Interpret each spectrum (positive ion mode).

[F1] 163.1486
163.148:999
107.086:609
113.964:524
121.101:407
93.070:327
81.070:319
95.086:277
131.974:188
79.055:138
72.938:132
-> The ion is C12H19+. (p = 0.99). RT = 5.0 min.
Assigned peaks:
79.055: C6H7+ loss of C6H12
81.070: C6H9+ loss of C6H10
93.070: C7H9+ loss of C5H10
95.086: C7H11+ loss of C5H8
107.086: C8H11+ loss of C4H8
121.101: C9H13+ loss of C3H6
163.148: precursor

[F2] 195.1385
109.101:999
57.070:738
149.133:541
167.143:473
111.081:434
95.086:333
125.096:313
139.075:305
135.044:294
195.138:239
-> The ion is C12H19O2+. (p = 1.00). RT = 4.8 min.
Assigned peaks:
57.070: C4H9+
95.086: C7H11+
109.101: C8H13+ loss of C4H6O2
111.081: C7H11O+ loss of C5H8O
125.096: C8H13O+ loss of C4H6O
139.075: C8H11O2+ loss of C4H8
149.133: C11H17+ loss of CH2O2
167.143: C11H19O+ loss of CO
195.138: precursor

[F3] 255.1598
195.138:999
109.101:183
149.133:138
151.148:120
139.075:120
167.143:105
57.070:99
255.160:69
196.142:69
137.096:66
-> C14H23O4+; most likely C14H22O4 as [M+H]+. No structure assigned. (p = 0.91). RT = 4.8 min.
Assigned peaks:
57.070: C4H9+
109.101: C8H13+
137.096: C9H13O+
139.075: C8H11O2+
149.133: C11H17+
151.148: C11H19+
167.143: C11H19O+ loss of C3H4O3
195.138: C12H19O2+ loss of C2H4O2
255.160: precursor

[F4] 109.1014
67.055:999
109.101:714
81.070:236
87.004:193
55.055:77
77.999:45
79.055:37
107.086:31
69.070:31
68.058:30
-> The ion is C8H13+. (p = 1.00). RT = 6.3 min.
Assigned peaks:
55.055: C4H7+ loss of C4H6
67.055: C5H7+ loss of C3H6
81.070: C6H9+ loss of C2H4
109.101: precursor

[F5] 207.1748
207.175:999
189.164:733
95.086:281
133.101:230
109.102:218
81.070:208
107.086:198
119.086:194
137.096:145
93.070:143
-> The ion is C14H23O+. (p = 1.00). RT = 4.9 min.
Assigned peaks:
81.070: C6H9+
93.070: C7H9+
95.086: C7H11+
107.086: C8H11+
109.102: C8H13+ loss of C6H10O
119.086: C9H11+ loss of C5H12O
133.101: C10H13+ loss of C4H10O
137.096: C9H13O+ loss of C5H10
189.164: C14H21+ loss of H2O
207.175: precursor

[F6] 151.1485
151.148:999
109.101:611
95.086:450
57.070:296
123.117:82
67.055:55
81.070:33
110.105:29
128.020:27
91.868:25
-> The ion is C11H19+. (p = 1.00). RT = 5.2 min.
Assigned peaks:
57.070: C4H9+ loss of C7H10
67.055: C5H7+ loss of C6H12
81.070: C6H9+ loss of C5H10
95.086: C7H11+ loss of C4H8
109.101: C8H13+ loss of C3H6
123.117: C9H15+ loss of C2H4
151.148: precursor

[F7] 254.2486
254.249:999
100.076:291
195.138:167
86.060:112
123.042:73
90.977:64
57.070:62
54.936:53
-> The ion is C16H32NO+. (p = 1.00). RT = 5.2 min.
Assigned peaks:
57.070: C4H9+
86.060: C4H8NO+
100.076: C5H10NO+
254.249: precursor

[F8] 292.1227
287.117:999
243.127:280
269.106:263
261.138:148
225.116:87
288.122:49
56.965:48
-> No annotation. RT = 5.2 min

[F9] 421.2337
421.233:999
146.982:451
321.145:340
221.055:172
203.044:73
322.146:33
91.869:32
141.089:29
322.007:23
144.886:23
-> C18H39NaO7P+; most likely C18H39O7P as [M+Na]+. No structure assigned. Likely class: Organic phosphoric acids and derivatives. (p = 0.99). RT = 6.6 min.
Structure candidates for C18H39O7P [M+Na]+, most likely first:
Tri(butoxyethyl)phosphate, CCCCOCCOP(=O)(OCCOCCCC)OCCOCCCC: 0.17
not listed: 0.83
Assigned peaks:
141.089: C6H14NaO2+
146.982: C2H5NaO4P+
203.044: C6H13NaO4P+
221.055: C6H15NaO5P+
321.145: C12H27NaO6P+
421.233: precursor

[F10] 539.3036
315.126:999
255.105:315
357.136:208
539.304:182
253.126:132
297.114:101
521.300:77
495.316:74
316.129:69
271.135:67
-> No confident match or formula. RT = 6.3 min

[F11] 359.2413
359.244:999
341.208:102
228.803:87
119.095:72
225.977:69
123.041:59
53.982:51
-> No confident match or formula. RT = 5.7 min

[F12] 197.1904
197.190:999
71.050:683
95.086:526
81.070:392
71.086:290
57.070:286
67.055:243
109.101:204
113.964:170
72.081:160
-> The ion is C13H25O+. (p = 1.00). RT = 6.2 min.
Assigned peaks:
57.070: C4H9+
67.055: C5H7+
71.050: C4H7O+
71.086: C5H11+
81.070: C6H9+
95.086: C7H11+
109.101: C8H13+ loss of C5H12O
197.190: precursor

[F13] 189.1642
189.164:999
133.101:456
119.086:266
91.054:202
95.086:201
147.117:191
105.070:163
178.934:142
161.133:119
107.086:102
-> The ion is C14H21+. (p = 1.00). RT = 5.5 min.
Structure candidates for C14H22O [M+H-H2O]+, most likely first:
C=C(C)C1CCC2(C)CCC(O)C=C2C1: 0.09
CC1(O)CCC2C=CCC3C(C21)C3(C)C (in silico): 0.03
CC1=CC2(C=CC(C)O2)C(C(C)C)CC1: 0.03
not listed: 0.85
Assigned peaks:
91.054: C7H7+ loss of C7H14
95.086: C7H11+ loss of C7H10
105.070: C8H9+ loss of C6H12
107.086: C8H11+ loss of C6H10
119.086: C9H11+ loss of C5H10
133.101: C10H13+ loss of C4H8
147.117: C11H15+ loss of C3H6
161.133: C12H17+ loss of C2H4
189.164: precursor

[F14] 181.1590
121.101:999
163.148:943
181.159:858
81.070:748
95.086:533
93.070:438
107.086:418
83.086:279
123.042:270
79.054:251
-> The ion is C12H21O+. (p = 1.00). RT = 5.9 min.
Assigned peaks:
79.054: C6H7+
81.070: C6H9+
83.086: C6H11+ loss of C6H10O
93.070: C7H9+ loss of C5H12O
95.086: C7H11+ loss of C5H10O
107.086: C8H11+ loss of C4H10O
121.101: C9H13+ loss of C3H8O
163.148: C12H19+ loss of H2O
181.159: precursor

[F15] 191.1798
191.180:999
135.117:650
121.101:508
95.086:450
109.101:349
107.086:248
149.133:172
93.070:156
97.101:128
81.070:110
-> The ion is C14H23+. (p = 1.00). RT = 6.6 min.
Assigned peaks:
81.070: C6H9+
93.070: C7H9+ loss of C7H14
95.086: C7H11+ loss of C7H12
97.101: C7H13+ loss of C7H10
107.086: C8H11+ loss of C6H12
109.101: C8H13+ loss of C6H10
121.101: C9H13+ loss of C5H10
135.117: C10H15+ loss of C4H8
149.133: C11H17+ loss of C3H6
191.180: precursor

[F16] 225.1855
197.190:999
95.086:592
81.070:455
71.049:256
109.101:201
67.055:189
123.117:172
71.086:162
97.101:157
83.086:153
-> The ion is C14H25O2+. (p = 1.00). RT = 4.9 min.
Assigned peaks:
67.055: C5H7+
71.049: C4H7O+
71.086: C5H11+
81.070: C6H9+
83.086: C6H11+
95.086: C7H11+
97.101: C7H13+
109.101: C8H13+
123.117: C9H15+
197.190: C13H25O+ loss of CO

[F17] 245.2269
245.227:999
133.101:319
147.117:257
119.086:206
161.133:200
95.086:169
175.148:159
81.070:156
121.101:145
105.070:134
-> The ion is C18H29+. (p = 1.00). RT = 5.9 min.
Assigned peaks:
81.070: C6H9+
95.086: C7H11+
105.070: C8H9+
119.086: C9H11+
121.101: C9H13+
133.101: C10H13+
147.117: C11H15+ loss of C7H14
161.133: C12H17+ loss of C6H12
175.148: C13H19+ loss of C5H10
245.227: precursor

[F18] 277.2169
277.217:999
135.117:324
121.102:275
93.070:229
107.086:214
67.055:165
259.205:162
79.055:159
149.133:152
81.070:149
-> The ion is C18H29O2+. (p = 1.00). RT = 4.9 min.
Assigned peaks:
67.055: C5H7+
79.055: C6H7+
81.070: C6H9+
93.070: C7H9+
107.086: C8H11+
121.102: C9H13+
135.117: C10H15+
149.133: C11H17+
259.205: C18H27O+ loss of H2O
277.217: precursor

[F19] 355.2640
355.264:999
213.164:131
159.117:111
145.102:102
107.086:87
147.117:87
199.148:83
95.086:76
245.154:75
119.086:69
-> The ion is C24H35O2+. Likely class: Steroids and steroid derivatives. (p = 1.00). RT = 5.0 min.
Assigned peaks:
95.086: C7H11+
107.086: C8H11+
119.086: C9H11+
145.102: C11H13+
147.117: C11H15+
159.117: C12H15+
199.148: C15H19+
213.164: C16H21+
245.154: C16H21O2+
355.264: precursor

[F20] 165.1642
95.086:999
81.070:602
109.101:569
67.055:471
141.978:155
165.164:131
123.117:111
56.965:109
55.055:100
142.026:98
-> The ion is C12H21+. (p = 1.00). RT = 5.0 min.
Structure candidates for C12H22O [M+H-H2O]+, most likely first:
Geosmin, CC1CCCC2(C)CCCCC12O: 0.06
dodeca-3,5-dien-2-ol, CCCCCCC=CC=CC(C)O: 0.06
CCC=CC=CC(O)CCCCC (in silico): 0.03
not listed: 0.85
Assigned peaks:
55.055: C4H7+
67.055: C5H7+ loss of C7H14
81.070: C6H9+ loss of C6H12
95.086: C7H11+ loss of C5H10
109.101: C8H13+ loss of C4H8
123.117: C9H15+ loss of C3H6
165.164: precursor

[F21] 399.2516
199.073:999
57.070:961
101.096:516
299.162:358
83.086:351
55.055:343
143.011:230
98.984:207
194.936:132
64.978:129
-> C18H39O7P, seen as [M+H]+; assigned to Tri(butoxyethyl)phosphate, CCCCOCCOP(=O)(OCCOCCCC)OCCOCCCC. Likely class: Organic phosphoric acids and derivatives. (p = 0.96). RT = 6.6 min.
Structure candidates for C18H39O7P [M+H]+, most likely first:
Tri(butoxyethyl)phosphate, CCCCOCCOP(=O)(OCCOCCCC)OCCOCCCC: 0.96
not listed: 0.04
Assigned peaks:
55.055: C4H7+
57.070: C4H9+ from *CCCC
83.086: C6H11+
98.984: H4O4P+
101.096: C6H13O+ from *CCOCCCC
143.011: C2H8O5P+
199.073: C6H16O5P+
299.162: C12H28O6P+ from *OP(=O)(OCCOCCCC)OCCOCCCC

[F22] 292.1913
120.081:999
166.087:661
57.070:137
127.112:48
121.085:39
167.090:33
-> Putatively Phe-C8:0 (C17H25NO3, [M+H]+): CCCCCCCC(=O)NC(Cc1ccccc1)C(=O)O. RT = 5.4 min.
Assigned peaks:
57.070: C4H9+ from *CCCC
120.081: C8H10N+ phenylalanine immonium
127.112: C8H15O+ from *C(=O)CCCCCCC
166.087: C9H12NO2+ from *NC(Cc1ccccc1)C(=O)O

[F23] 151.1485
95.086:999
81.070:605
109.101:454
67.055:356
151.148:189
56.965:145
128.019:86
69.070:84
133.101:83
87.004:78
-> The ion is C11H19+. (p = 1.00). RT = 5.9 min.
Assigned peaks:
67.055: C5H7+ loss of C6H12
69.070: C5H9+ loss of C6H10
81.070: C6H9+ loss of C5H10
95.086: C7H11+ loss of C4H8
109.101: C8H13+ loss of C3H6
151.148: precursor

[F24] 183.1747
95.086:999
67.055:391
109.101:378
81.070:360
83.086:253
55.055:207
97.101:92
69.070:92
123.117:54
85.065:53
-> The ion is C12H23O+. (p = 1.00). RT = 6.3 min.
Assigned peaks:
55.055: C4H7+
67.055: C5H7+
69.070: C5H9+
81.070: C6H9+
83.086: C6H11+
85.065: C5H9O+ loss of C7H14
95.086: C7H11+ loss of C5H12O
97.101: C7H13+ loss of C5H10O
109.101: C8H13+ loss of C4H10O
123.117: C9H15+ loss of C3H8O

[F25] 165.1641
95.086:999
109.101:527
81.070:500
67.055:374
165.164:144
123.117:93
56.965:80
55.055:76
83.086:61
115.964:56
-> The ion is C12H21+. (p = 1.00). RT = 6.3 min.
Structure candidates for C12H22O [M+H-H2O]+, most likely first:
Geosmin, CC1CCCC2(C)CCCCC12O: 0.06
dodeca-3,5-dien-2-ol, CCCCCCC=CC=CC(C)O: 0.06
CCC=CC=CC(O)CCCCC (in silico): 0.03
not listed: 0.85
Assigned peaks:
55.055: C4H7+
67.055: C5H7+ loss of C7H14
81.070: C6H9+ loss of C6H12
83.086: C6H11+ loss of C6H10
95.086: C7H11+ loss of C5H10
109.101: C8H13+ loss of C4H8
123.117: C9H15+ loss of C3H6
165.164: precursor

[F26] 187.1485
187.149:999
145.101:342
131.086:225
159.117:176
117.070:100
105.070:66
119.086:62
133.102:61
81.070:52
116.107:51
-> The ion is C14H19+. (p = 1.00). RT = 5.9 min.
Assigned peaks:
81.070: C6H9+
105.070: C8H9+ loss of C6H10
117.070: C9H9+ loss of C5H10
119.086: C9H11+ loss of C5H8
131.086: C10H11+ loss of C4H8
133.102: C10H13+ loss of C4H6
145.101: C11H13+ loss of C3H6
159.117: C12H15+ loss of C2H4
187.149: precursor

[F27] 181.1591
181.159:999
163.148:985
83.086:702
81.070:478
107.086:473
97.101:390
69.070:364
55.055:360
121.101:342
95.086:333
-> The ion is C12H21O+. (p = 1.00). RT = 5.0 min.
Assigned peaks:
55.055: C4H7+
69.070: C5H9+
81.070: C6H9+
83.086: C6H11+ loss of C6H10O
95.086: C7H11+ loss of C5H10O
97.101: C7H13+ loss of C5H8O
107.086: C8H11+ loss of C4H10O
121.101: C9H13+ loss of C3H8O
163.148: C12H19+ loss of H2O
181.159: precursor

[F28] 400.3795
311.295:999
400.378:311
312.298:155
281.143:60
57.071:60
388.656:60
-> The ion is C24H50NO3+. (p = 0.98). RT = 7.5 min.
Structure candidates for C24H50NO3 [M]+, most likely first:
2-hydroxyethyl-dimethyl-(2-octadecanoyloxyethyl)azanium, CCCCCCCCCCCCCCCCCC(=O)OCC[N+](C)(C)CCO: 0.42
not listed: 0.58
Assigned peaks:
57.071: C4H9+
311.295: C20H39O2+ loss of C4H11NO
400.378: precursor

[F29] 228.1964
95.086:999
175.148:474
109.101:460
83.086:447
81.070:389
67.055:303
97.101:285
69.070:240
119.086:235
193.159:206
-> The ion is C13H26NO2+. (p = 1.00). RT = 4.7 min.
Assigned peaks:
67.055: C5H7+
69.070: C5H9+
81.070: C6H9+
83.086: C6H11+
95.086: C7H11+
97.101: C7H13+
109.101: C8H13+
119.086: C9H11+
175.148: C13H19+ loss of 2 H2O + NH3
193.159: C13H21O+ loss of H2O + NH3

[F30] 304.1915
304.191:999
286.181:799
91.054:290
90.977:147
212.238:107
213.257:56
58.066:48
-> The ion is C18H26NO3+. (p = 0.99). RT = 6.2 min.
Assigned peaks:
58.066: C3H8N+
91.054: C7H7+
286.181: C18H24NO2+ loss of H2O
304.191: precursor

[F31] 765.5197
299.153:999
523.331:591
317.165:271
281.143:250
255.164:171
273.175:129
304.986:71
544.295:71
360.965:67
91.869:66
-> Unassigned. RT = 6.3 min

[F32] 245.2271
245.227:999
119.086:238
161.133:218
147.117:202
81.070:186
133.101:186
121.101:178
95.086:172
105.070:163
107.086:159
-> The ion is C18H29+. (p = 1.00). RT = 5.2 min.
Assigned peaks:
81.070: C6H9+
95.086: C7H11+
105.070: C8H9+
107.086: C8H11+
119.086: C9H11+
121.101: C9H13+
133.101: C10H13+
147.117: C11H15+ loss of C7H14
161.133: C12H17+ loss of C6H12
245.227: precursor

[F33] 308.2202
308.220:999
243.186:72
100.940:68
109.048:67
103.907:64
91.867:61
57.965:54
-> No annotation. RT = 6.1 min

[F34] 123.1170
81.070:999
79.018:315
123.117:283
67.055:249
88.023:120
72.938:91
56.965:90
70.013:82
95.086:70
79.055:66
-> The ion is C9H15+. (p = 0.98). RT = 6.3 min.
Assigned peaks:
67.055: C5H7+ loss of C4H8
79.055: C6H7+ loss of C3H8
81.070: C6H9+ loss of C3H6
95.086: C7H11+ loss of C2H4
123.117: precursor

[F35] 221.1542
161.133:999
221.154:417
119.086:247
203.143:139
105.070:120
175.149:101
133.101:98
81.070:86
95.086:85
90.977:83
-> C14H21O2+; most likely C14H20O2 as [M+H]+. No structure assigned. (p = 0.83). RT = 5.5 min.
Assigned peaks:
81.070: C6H9+
95.086: C7H11+
105.070: C8H9+
119.086: C9H11+
133.101: C10H13+ loss of C4H8O2
161.133: C12H17+ loss of C2H4O2
175.149: C13H19+ loss of CH2O2
203.143: C14H19O+ loss of H2O
221.154: precursor

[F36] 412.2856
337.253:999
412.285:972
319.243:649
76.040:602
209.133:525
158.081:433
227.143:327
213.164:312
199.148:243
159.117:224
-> The ion is C26H38NO3+. (p = 0.99). RT = 4.5 min.
Assigned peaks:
76.040: C2H6NO2+
158.081: C7H12NO3+
159.117: C12H15+
199.148: C15H19+
209.133: C16H17+
213.164: C16H21+
227.143: C16H19O+
319.243: C24H31+ loss of C2H7NO3
337.253: C24H33O+ loss of C2H5NO2
412.285: precursor

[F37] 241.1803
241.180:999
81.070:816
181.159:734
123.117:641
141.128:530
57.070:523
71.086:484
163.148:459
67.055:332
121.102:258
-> C14H25O3+; most likely C14H24O3 as [M+H]+. No structure assigned. (p = 0.83). RT = 5.9 min.
Structure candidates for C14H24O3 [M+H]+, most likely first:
CCCCCCCCC(=O)CC1CCC(=O)O1 (in silico): 0.20
not listed: 0.80
Assigned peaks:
57.070: C4H9+
67.055: C5H7+
71.086: C5H11+
81.070: C6H9+
121.102: C9H13+
123.117: C9H15+
141.128: C9H17O+
163.148: C12H19+ loss of C2H6O3
181.159: C12H21O+ loss of C2H4O2
241.180: precursor

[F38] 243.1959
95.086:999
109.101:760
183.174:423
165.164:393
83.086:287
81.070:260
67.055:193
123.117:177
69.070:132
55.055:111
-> The ion is C14H27O3+. (p = 1.00). RT = 6.3 min.
Structure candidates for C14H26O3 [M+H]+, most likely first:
[(Z)-12-hydroxydodec-9-enyl] acetate, CC(=O)OCCCCCCCCC=CCCO: 0.15
not listed: 0.85
Assigned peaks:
55.055: C4H7+
67.055: C5H7+
69.070: C5H9+
81.070: C6H9+
83.086: C6H11+
95.086: C7H11+
109.101: C8H13+
123.117: C9H15+
165.164: C12H21+ loss of C2H6O3
183.174: C12H23O+ loss of C2H4O2

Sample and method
Source: Pseudomonas psychrophila
MS platform: Q Exactive
Preparation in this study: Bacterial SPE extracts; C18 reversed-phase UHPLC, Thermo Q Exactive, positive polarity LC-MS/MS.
Method: C18 RP, positive, Q Exactive
Project: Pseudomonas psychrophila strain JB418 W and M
